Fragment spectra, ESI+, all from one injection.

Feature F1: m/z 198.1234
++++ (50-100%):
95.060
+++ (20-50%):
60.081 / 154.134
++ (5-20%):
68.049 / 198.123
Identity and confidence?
Ion formula C9H16N3O2+; adduct and structure open. Retention 656 s. CE 50.
Fragment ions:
60.081 C3H10N+ (C6H6N2O2 lost)
68.049 C4H6N+ (C5H10N2O2 lost)
95.060 C5H7N2+ (C4H9NO2 lost)
154.134 C8H16N3+ (CO2 lost)
198.123 precursor

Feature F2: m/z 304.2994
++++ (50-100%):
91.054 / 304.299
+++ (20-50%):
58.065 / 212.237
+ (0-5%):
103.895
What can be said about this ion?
Benzododecinium, CCCCCCCCCCCC[N+](C)(C)Cc1ccccc1 or a close isomer (C21H38N, [M]+). Likely class: Benzene and substituted derivatives. Retention 656 s. CE 50.
Fragment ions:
58.065 C3H8N+
91.054 C7H7+
212.237 C14H30N+ (C7H8 lost)
304.299 precursor
Possible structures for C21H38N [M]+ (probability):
0.97 Benzododecinium, CCCCCCCCCCCC[N+](C)(C)Cc1ccccc1
0.03 something else

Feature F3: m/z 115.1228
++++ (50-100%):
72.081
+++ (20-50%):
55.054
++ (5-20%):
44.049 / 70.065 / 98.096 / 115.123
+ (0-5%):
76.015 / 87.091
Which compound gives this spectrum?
Likely formula C6H14N2 ([M+H]+, ion C6H15N2+). Retention 657 s. CE 50.
Fragment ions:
44.049 C2H6N+ (C4H9N lost)
55.054 C4H7+ (C2H8N2 lost)
70.065 C4H8N+ (C2H7N lost)
72.081 C4H10N+ (C2H5N lost)
98.096 C6H12N+ (NH3 lost)
115.123 precursor
Possible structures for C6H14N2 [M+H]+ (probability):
0.05 2,4,5-trimethylimidazolidine, CC1NC(C)C(C)N1
0.04 2-methyl-1,3-diazepane, CC1NCCCCN1
0.04 N'-ethenylbutane-1,4-diamine, C=CNCCCCN
0.03 2-(aziridin-1-yl)-2-methylpropan-1-amine, CC(C)(CN)N1CC1
0.84 something else

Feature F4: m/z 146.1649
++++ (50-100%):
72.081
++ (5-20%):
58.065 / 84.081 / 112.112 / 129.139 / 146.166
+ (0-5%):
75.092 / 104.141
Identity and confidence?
spermidine, C7H19N3, [M+H]+, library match (level 2). SMILES C(N)CCCNCCCN. Retention 657 s. CE 50.
Fragment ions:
58.065 C3H8N+ (C4H12N2 lost)
72.081 C4H10N+ (C3H10N2 lost)
75.092 C3H11N2+ (C4H9N lost)
129.139 C7H17N2+ (NH3 lost)
146.166 precursor

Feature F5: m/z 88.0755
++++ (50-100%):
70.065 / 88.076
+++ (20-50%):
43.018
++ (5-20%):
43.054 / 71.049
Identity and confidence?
Likely formula C4H9NO ([M+H]+, ion C4H10NO+). Retention 657 s. CE 50.
Fragment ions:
43.018 C2H3O+ (C2H7N lost)
43.054 C3H7+ (CH3NO lost)
70.065 C4H8N+ (H2O lost)
71.049 C4H7O+ (NH3 lost)
88.076 precursor

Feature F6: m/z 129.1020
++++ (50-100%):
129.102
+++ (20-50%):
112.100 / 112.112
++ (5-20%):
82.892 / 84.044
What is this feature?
Ion formula C6H13N2O+; adduct and structure open. Possibly formed in the source. Retention 657 s. CE 50.
Fragment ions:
84.044 C4H6NO+ (C2H7N lost)
129.102 precursor

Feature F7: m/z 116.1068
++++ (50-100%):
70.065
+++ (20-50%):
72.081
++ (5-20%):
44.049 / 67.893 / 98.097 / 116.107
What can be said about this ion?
Ion formula C6H14NO+; adduct and structure open. Retention 657 s. CE 50.
Fragment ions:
44.049 C2H6N+ (C4H8O lost)
70.065 C4H8N+ (C2H6O lost)
72.081 C4H10N+ (C2H4O lost)
98.097 C6H12N+ (H2O lost)
116.107 precursor

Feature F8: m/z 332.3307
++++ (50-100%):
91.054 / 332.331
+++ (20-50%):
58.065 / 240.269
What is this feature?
Benzyl-dimethyl-tetradecylammonium, CCCCCCCCCCCCCC[N+](C)(C)Cc1ccccc1 or a close isomer (C23H42N, [M]+). Likely class: Benzene and substituted derivatives. Retention 657 s. CE 50.
Fragment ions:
58.065 C3H8N+
91.054 C7H7+
240.269 C16H34N+ (C7H8 lost)
332.331 precursor
Possible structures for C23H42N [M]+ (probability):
0.96 Benzyl-dimethyl-tetradecylammonium, CCCCCCCCCCCCCC[N+](C)(C)Cc1ccccc1
0.04 something else

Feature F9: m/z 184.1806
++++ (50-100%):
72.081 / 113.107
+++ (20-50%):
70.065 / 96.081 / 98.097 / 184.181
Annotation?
Likely formula C10H21N3 ([M+H]+, ion C10H22N3+). Retention 657 s. CE 50.
Fragment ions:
70.065 C4H8N+ (C6H14N2 lost)
72.081 C4H10N+ (C6H12N2 lost)
96.081 C6H10N+ (C4H12N2 lost)
98.097 C6H12N+ (C4H10N2 lost)
113.107 C6H13N2+ (C4H9N lost)
184.181 precursor
Possible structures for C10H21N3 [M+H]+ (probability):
0.18 N'-(3,4,5,6-tetrahydro-2H-azepin-7-yl)butane-1,4-diamine, NCCCCNC1=NCCCCC1
0.82 something else

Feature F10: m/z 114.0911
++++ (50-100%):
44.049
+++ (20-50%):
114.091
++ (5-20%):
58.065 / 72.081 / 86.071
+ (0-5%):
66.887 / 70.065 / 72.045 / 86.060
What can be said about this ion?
Ion formula C6H12NO+; adduct and structure open. Retention 658 s. CE 50.
Fragment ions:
44.049 C2H6N+ (C4H6O lost)
58.065 C3H8N+ (C3H4O lost)
70.065 C4H8N+ (C2H4O lost)
72.081 C4H10N+ (C2H2O lost)
86.060 C4H8NO+ (C2H4 lost)
114.091 precursor

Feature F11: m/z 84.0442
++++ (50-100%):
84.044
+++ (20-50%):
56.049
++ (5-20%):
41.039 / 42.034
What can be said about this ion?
Ion formula C4H6NO+; adduct and structure open. Possibly formed in the source. Retention 658 s. CE 50.
Fragment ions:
41.039 C3H5+ (HNCO lost)
42.034 C2H4N+ (C2H2O lost)
56.049 C3H6N+ (CO lost)
84.044 precursor

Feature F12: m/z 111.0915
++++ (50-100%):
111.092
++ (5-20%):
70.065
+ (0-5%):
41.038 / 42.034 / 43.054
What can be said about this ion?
Ion formula C6H11N2+; adduct and structure open. Retention 658 s. CE 50.
Fragment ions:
41.038 C3H5+ (C3H6N2 lost)
42.034 C2H4N+ (C4H7N lost)
43.054 C3H7+ (C3H4N2 lost)
70.065 C4H8N+ (C2H3N lost)
111.092 precursor

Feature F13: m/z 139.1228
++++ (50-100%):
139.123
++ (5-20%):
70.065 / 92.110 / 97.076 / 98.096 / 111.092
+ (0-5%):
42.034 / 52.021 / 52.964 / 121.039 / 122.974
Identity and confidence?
Ion formula C8H15N2+; adduct and structure open. Retention 658 s. CE 50.
Fragment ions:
42.034 C2H4N+ (C6H11N lost)
70.065 C4H8N+ (C4H7N lost)
97.076 C5H9N2+ (C3H6 lost)
98.096 C6H12N+ (C2H3N lost)
111.092 C6H11N2+ (C2H4 lost)
139.123 precursor

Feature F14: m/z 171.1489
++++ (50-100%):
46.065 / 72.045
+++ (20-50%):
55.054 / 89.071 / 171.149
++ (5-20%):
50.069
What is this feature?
Likely formula C9H18N2O ([M+H]+, ion C9H19N2O+). Likely class: Organic carbonic acids and derivatives. Retention 658 s. CE 50.
Fragment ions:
46.065 C2H8N+ (C7H11NO lost)
55.054 C4H7+ (C5H12N2O lost)
72.045 C3H6NO+ (C6H13N lost)
89.071 C3H9N2O+ (C6H10 lost)
171.149 precursor
Possible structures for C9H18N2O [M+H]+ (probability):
0.31 3-Cyclohexyl-1,1-dimethylurea, CN(C)C(=O)NC1CCCCC1
0.69 something else

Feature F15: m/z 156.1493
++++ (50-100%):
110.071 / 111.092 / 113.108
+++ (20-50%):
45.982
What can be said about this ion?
Ion formula C8H18N3+; adduct and structure open. Retention 659 s. CE 50.
Fragment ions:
111.092 C6H11N2+ (C2H7N lost)
113.108 C6H13N2+ (C2H5N lost)
Possible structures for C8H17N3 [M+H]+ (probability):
0.21 1-Ethyl-3-(3-dimethylaminopropyl)carbodiimide, CCN=C=NCCCN(C)C
0.79 something else

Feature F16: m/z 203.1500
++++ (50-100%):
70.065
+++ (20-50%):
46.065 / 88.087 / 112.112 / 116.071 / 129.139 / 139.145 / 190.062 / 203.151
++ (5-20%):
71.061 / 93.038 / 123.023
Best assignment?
Likely formula C8H18N4O2 ([M+H]+, ion C8H19N4O2+). Retention 660 s. CE 50.
Fragment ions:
46.065 C2H8N+ (C6H11N3O2 lost)
70.065 C4H8N+ (C4H11N3O2 lost)
71.061 C3H7N2+ (C5H12N2O2 lost)
88.087 C3H10N3+ (C5H9NO2 lost)
112.112 C7H14N+ (CH5N3O2 lost)
116.071 C5H10NO2+ (C3H9N3 lost)
129.139 C7H17N2+ (CH2N2O2 lost)
203.151 precursor

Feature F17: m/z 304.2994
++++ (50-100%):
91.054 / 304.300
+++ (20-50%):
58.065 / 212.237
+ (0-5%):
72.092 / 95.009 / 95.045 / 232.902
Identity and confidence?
Ion formula C21H38N+; adduct and structure open. Retention 661 s. CE 50.
Fragment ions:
58.065 C3H8N+
91.054 C7H7+
212.237 C14H30N+ (C7H8 lost)
304.300 precursor

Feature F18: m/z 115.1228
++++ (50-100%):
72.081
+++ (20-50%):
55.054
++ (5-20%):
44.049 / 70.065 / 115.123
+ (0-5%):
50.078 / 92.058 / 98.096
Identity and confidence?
Likely formula C6H14N2 ([M+H]+, ion C6H15N2+). Retention 661 s. CE 50.
Fragment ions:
44.049 C2H6N+ (C4H9N lost)
55.054 C4H7+ (C2H8N2 lost)
70.065 C4H8N+ (C2H7N lost)
72.081 C4H10N+ (C2H5N lost)
98.096 C6H12N+ (NH3 lost)
115.123 precursor
Possible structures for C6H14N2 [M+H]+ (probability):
0.05 2,4,5-trimethylimidazolidine, CC1NC(C)C(C)N1
0.04 2-methyl-1,3-diazepane, CC1NCCCCN1
0.04 N'-ethenylbutane-1,4-diamine, C=CNCCCCN
0.03 2-(aziridin-1-yl)-2-methylpropan-1-amine, CC(C)(CN)N1CC1
0.84 something else

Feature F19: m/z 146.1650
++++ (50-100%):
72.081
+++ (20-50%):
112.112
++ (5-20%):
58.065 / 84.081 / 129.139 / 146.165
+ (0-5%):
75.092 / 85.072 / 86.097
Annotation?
C7H19N3, seen as [M+H]+. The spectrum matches spermidine, NCCCCNCCCN (MSI level 2). Retention 661 s. CE 50.
Fragment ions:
58.065 C3H8N+ (C4H12N2 lost)
72.081 C4H10N+ (C3H10N2 lost)
75.092 C3H11N2+ (C4H9N lost)
129.139 C7H17N2+ (NH3 lost)
146.165 precursor

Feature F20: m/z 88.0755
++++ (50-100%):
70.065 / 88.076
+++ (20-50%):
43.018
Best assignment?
Ion formula C4H10NO+; adduct and structure open. Possibly formed in the source. Retention 661 s. CE 50.
Fragment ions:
43.018 C2H3O+ (C2H7N lost)
70.065 C4H8N+ (H2O lost)
88.076 precursor

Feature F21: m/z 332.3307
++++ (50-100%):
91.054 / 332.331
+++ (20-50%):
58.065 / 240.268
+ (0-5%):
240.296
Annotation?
Ion formula C23H42N+; adduct and structure open. Likely class: Benzene and substituted derivatives. Retention 662 s. CE 50.
Fragment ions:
58.065 C3H8N+
91.054 C7H7+
240.268 C16H34N+ (C7H8 lost)
332.331 precursor

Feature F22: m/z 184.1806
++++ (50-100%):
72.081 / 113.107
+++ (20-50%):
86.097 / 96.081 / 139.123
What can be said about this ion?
Likely formula C10H21N3 ([M+H]+, ion C10H22N3+). Retention 662 s. CE 50.
Fragment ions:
72.081 C4H10N+ (C6H12N2 lost)
86.097 C5H12N+ (C5H10N2 lost)
96.081 C6H10N+ (C4H12N2 lost)
113.107 C6H13N2+ (C4H9N lost)
139.123 C8H15N2+ (C2H7N lost)

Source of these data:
MS platform: Thermo Orbitrap Exploris 240
Run type: pooled QC
Run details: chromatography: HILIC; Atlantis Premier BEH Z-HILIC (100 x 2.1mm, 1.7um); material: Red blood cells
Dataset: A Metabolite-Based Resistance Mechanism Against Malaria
